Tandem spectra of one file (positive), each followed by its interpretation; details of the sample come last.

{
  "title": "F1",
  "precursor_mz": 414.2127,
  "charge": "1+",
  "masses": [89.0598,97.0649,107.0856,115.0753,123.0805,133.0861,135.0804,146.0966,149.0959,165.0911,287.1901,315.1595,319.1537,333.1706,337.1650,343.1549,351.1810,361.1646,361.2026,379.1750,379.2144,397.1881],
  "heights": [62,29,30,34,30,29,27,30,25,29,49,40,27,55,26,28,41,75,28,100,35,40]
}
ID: Composition C20H32NO8+; not identified further. (p = 0.99). It comes off at 6.6 min.
Peak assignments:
  89.0598 C4H9O2+
  97.0649 C6H9O+
  107.0856 C8H11+
  115.0753 C6H11O2+
  123.0805 C8H11O+
  133.0861 C6H13O3+
  135.0804 C9H11O+
  149.0959 C10H13O+
  165.0911 C10H13O2+
  315.1595 C19H23O4+ (loss of CH9NO4)
  319.1537 C18H23O5+ (loss of C2H9NO3)
  333.1706 C19H25O5+ (loss of CH7NO3)
  337.1650 C18H25O6+ (loss of C2H7NO2)
  343.1549 C20H23O5+ (loss of H9NO3)
  351.1810 C19H27O6+ (loss of CH5NO2)
  361.1646 C20H25O6+ (loss of 2 H2O + NH3)
  379.1750 C20H27O7+ (loss of H2O + NH3)

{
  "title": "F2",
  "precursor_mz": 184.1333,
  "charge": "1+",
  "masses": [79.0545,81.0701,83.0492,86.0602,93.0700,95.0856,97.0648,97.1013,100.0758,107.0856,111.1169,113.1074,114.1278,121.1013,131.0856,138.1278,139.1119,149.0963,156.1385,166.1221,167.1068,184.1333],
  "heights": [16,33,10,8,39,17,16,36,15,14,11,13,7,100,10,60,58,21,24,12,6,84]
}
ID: Level 3: related to the [M+H-H2O]+ ion of Sebacic acid, O=C(O)CCCCCCCCC(=O)O, with +HN -O (-0.9840 Da). (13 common, 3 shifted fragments) That gives C10H18NO2+. Treat the relationship as a lead only. It comes off at 6.6 min.
Peak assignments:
  79.0545 C6H7+
  81.0701 C6H9+
  83.0492 C5H7O+
  93.0700 C7H9+ (loss of C3H9NO2)
  95.0856 C7H11+ (loss of C3H7NO2)
  97.0648 C6H9O+ (loss of C4H9NO)
  97.1013 C7H13+ (loss of C3H5NO2)
  107.0856 C8H11+ (loss of C2H7NO2)
  111.1169 C8H15+ (loss of C2H3NO2)
  121.1013 C9H13+ (loss of CH5NO2)
  131.0856 C10H11+ (loss of 2 H2O + NH3)
  138.1278 C9H16N+ (loss of CH2O2)
  139.1119 C9H15O+ (loss of CH3NO)
  149.0963 C10H13O+ (loss of H2O + NH3)
  156.1385 C9H18NO+ (loss of CO)
  166.1221 C10H16NO+ (loss of H2O)
  167.1068 C10H15O2+ (loss of NH3)
  184.1333 C10H18NO2+ (precursor)

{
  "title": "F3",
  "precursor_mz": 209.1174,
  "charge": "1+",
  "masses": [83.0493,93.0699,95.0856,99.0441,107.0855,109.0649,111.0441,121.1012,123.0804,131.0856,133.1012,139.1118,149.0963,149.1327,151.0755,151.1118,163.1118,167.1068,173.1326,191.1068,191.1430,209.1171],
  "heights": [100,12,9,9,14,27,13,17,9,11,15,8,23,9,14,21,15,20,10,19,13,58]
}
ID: Composition C12H17O3+; not identified further. (p = 0.99). It comes off at 6.6 min.
Peak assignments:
  83.0493 C5H7O+
  93.0699 C7H9+
  95.0856 C7H11+
  99.0441 C5H7O2+
  107.0855 C8H11+
  109.0649 C7H9O+
  111.0441 C6H7O2+ (loss of C6H10O)
  121.1012 C9H13+ (loss of C3H4O3)
  123.0804 C8H11O+ (loss of C4H6O2)
  131.0856 C10H11+ (loss of C2H6O3)
  133.1012 C10H13+ (loss of C2H4O3)
  139.1118 C9H15O+ (loss of C3H2O2)
  149.0963 C10H13O+ (loss of C2H4O2)
  151.0755 C9H11O2+ (loss of C3H6O)
  151.1118 C10H15O+ (loss of C2H2O2)
  163.1118 C11H15O+ (loss of CH2O2)
  167.1068 C10H15O2+ (loss of C2H2O)
  191.1068 C12H15O2+ (loss of H2O)
  209.1171 C12H17O3+ (precursor)

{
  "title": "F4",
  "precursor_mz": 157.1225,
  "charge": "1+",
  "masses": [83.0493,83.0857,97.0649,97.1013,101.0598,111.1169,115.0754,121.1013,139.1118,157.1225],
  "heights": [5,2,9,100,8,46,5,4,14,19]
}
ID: Likely formula C9H16O2 ([M+H]+, ion C9H17O2+). Class: Lactones. (p = 0.98). It comes off at 6.6 min.
Peak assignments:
  83.0493 C5H7O+ (loss of C4H10O)
  97.0649 C6H9O+ (loss of C3H8O)
  97.1013 C7H13+ (loss of C2H4O2)
  101.0598 C5H9O2+ (loss of C4H8)
  111.1169 C8H15+ (loss of CH2O2)
  115.0754 C6H11O2+ (loss of C3H6)
  121.1013 C9H13+ (loss of 2 H2O)
  139.1118 C9H15O+ (loss of H2O)
  157.1225 C9H17O2+ (precursor)
Possible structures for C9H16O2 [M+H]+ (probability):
  3-Methyl-4-octanolide, CCCCC1OC(=O)CC1C: 9%
  4,4-dimethyl-5-propan-2-yloxolan-2-one, CC(C)C1OC(=O)CC1(C)C: 6%
  4-butyl-4-methyloxolan-2-one, CCCCC1(C)COC(=O)C1: 5%
  something else: 80%

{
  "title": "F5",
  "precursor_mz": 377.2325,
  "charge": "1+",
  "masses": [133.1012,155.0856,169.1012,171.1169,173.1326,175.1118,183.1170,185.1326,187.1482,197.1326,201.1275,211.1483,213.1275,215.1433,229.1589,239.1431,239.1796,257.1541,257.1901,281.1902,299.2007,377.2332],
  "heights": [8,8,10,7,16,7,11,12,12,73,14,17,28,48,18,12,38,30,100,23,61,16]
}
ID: Composition C22H33O5+; not identified further. (p = 1.00). It comes off at 6.7 min.
Peak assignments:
  133.1012 C10H13+
  155.0856 C12H11+
  169.1012 C13H13+
  171.1169 C13H15+
  173.1326 C13H17+
  175.1118 C12H15O+
  183.1170 C14H15+
  185.1326 C14H17+
  187.1482 C14H19+
  197.1326 C15H17+
  201.1275 C14H17O+
  211.1483 C16H19+
  213.1275 C15H17O+
  215.1433 C15H19O+
  229.1589 C16H21O+
  239.1796 C18H23+
  257.1541 C17H21O2+
  257.1901 C18H25O+
  281.1902 C20H25O+ (loss of C2H8O4)
  299.2007 C20H27O2+ (loss of C2H6O3)
  377.2332 C22H33O5+ (precursor)

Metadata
Source given for the study: environmental samples
Mass spectrometer: Q Exactive
Study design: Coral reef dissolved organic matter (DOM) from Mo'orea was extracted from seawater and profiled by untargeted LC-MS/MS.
Material: seawater DOM (PPL extract)
Setting: coral reef, Mo'orea
Method: Q Exactive LC-MS/MS, PPL extract
Title: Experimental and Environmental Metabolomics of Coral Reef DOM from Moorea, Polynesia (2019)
